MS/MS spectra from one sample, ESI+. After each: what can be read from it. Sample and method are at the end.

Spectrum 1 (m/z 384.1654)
strong (>30%): 86.0966 285.1491 303.1234 [C17H19O5+] 303.1599 321.1342 [C17H21O6+] 331.1181 [C18H19O6+] 331.1553 349.1288 [C18H21O7+] 349.1662 367.1396 [C18H23O8+] 367.1772
medium (5-30%): 157.1013 [C12H13+] 171.1168 [C13H15+] 187.1117 [C13H15O+] 199.1120 [C14H15O+] 215.1072 [C14H15O2+] 217.1225 [C14H17O2+] 229.1225 [C15H17O2+] 243.1023 [C15H15O3+] 243.1387 [C16H19O2+] 245.1173 [C15H17O3+] 257.1178 [C16H17O3+] 257.1541 [C17H21O2+] 259.1331 [C16H19O3+] 261.1129 [C15H17O4+] 271.0974 [C16H15O4+] 271.1334 [C17H19O3+] 275.1284 [C16H19O4+] 285.1130 [C17H17O4+] 289.1080 [C16H17O5+] 289.1443 [C17H21O4+] 307.1184 [C16H19O6+] 313.1443 317.1026 [C17H17O6+] 321.1707 335.1135 [C17H19O7+]
Which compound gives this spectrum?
Ion formula C18H26NO8+; adduct and structure open. Confidence 1.00. It comes off at 5.2 min.

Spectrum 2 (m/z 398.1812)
strong (>30%): 299.1280 [C18H19O4+] 317.1386 [C18H21O5+] 335.1492 [C18H23O6+] 345.1330 [C19H21O6+] 345.1705 363.1438 [C19H23O7+] 381.1546 [C19H25O8+]
medium (5-30%): 103.0391 [C4H7O3+] 157.1013 [C12H13+] 173.0809 [C8H13O4+] 187.1119 [C13H15O+] 213.1276 [C15H17O+] 215.1074 [C14H15O2+] 229.1227 [C15H17O2+] 239.1078 [C16H15O2+] 243.1019 243.1382 [C16H19O2+] 253.1234 [C17H17O2+] 255.1380 [C17H19O2+] 257.1173 [C16H17O3+] 271.1330 [C17H19O3+] 273.1487 [C17H21O3+] 275.1279 [C16H19O4+] 285.1123 [C17H17O4+] 289.1436 [C17H21O4+] 299.1641 303.1230 [C17H19O5+] 317.1749 321.1334 [C17H21O6+] 327.1228 [C19H19O5+] 327.1595 331.1180 [C18H19O6+] 335.1120 [C17H19O7+] 349.1289 [C18H21O7+] 363.1820 381.1926
Best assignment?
Ion C19H28NO8+, likely [M+NH4]+ of C19H24O8; structure open. Confidence 0.98. It comes off at 5.1 min.

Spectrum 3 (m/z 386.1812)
strong (>30%): 245.1174 [C15H17O3+] 287.1279 [C17H19O4+] 291.1229 [C16H19O5+] 305.1385 [C17H21O5+] 323.1491 [C17H23O6+] 333.1332 [C18H21O6+] 351.1440 [C18H23O7+] 369.1544 [C18H25O8+]
medium (5-30%): 171.1171 [C13H15+] 173.0961 [C12H13O+] 189.0910 [C12H13O2+] 199.1121 [C14H15O+] 203.1066 [C13H15O2+] 217.1224 [C14H17O2+] 227.1073 [C15H15O2+] 229.1224 [C15H17O2+] 231.1022 231.1380 [C15H19O2+] 241.1228 [C16H17O2+] 243.1386 [C16H19O2+] 259.1330 [C16H19O3+] 263.1279 [C15H19O4+] 273.1122 [C16H17O4+] 277.1073 [C15H17O5+] 277.1436 [C16H21O4+] 287.1638 305.1739 309.1333 [C16H21O6+] 315.1227 [C18H19O5+] 315.1593 319.1176 [C17H19O6+] 323.1124 [C16H19O7+] 333.1697 337.1283 [C17H21O7+] 351.1068 351.1814
What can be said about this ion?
Ion C18H28NO8+, likely [M+NH4]+ of C18H24O8; structure open. Confidence 0.99. It comes off at 5.1 min.

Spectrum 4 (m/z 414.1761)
strong (>30%): 117.0547 [C5H9O3+]
medium (5-30%): 103.0391 [C4H7O3+] 131.0704 [C6H11O3+] 161.0811 [C7H13O4+] 273.1128 [C16H17O4+] 287.1284 [C17H19O4+] 315.1232 [C18H19O5+] 315.1596 319.1181 [C17H19O6+] 333.1335 [C18H21O6+] 333.1707 343.1552 351.1445 [C18H23O7+] 361.1280 [C19H21O7+] 361.1657 379.1388 [C19H23O8+] 379.1774 397.1492 [C19H25O9+]
weak (<5%): 89.0598 215.1072 227.1075 229.1223 [C15H17O2+] 231.1019 [C14H15O3+] 245.1182 [C15H17O3+] 259.1333 273.1488 291.1233 [C16H19O5+] 301.1076 [C17H17O5+] 301.1441 [C18H21O4+] 305.1390 [C17H21O5+] 319.1548 337.1287 [C17H21O7+] 343.1180 347.1134 [C18H19O7+] 365.1237 [C18H21O8+] 397.1898
Best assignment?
Ion C19H28NO9+, likely [M+NH4]+ of C19H24O9; structure open. Confidence 0.90. It comes off at 5.2 min.

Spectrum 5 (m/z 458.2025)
strong (>30%): 89.0598 [C4H9O2+] 133.0860 [C6H13O3+] 141.0911 [C8H13O2+]
medium (5-30%): 103.0390 [C4H7O3+] 113.0598 [C6H9O2+] 177.1124 [C8H17O4+] 184.0734 405.1536 [C21H25O8+] 423.1681
weak (<5%): 87.0442 [C4H7O2+] 99.0442 [C5H7O2+] 101.0598 104.1071 131.0705 221.1381 299.1279 317.1387 327.1996 345.1334 359.1487 363.1439 377.1596 387.1436 391.1392 395.1754 423.2537 426.2260
Best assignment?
Ion C21H32NO10+, likely [M+NH4]+ of C21H28O10; structure open. Confidence 0.91. It comes off at 5.2 min.

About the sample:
Source given for the study: Ocean Environmental Samples
MS platform: Q Exactive
Study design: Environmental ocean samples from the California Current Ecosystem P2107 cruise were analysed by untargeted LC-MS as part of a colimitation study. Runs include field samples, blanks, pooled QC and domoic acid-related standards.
Method: Q Exactive
Project: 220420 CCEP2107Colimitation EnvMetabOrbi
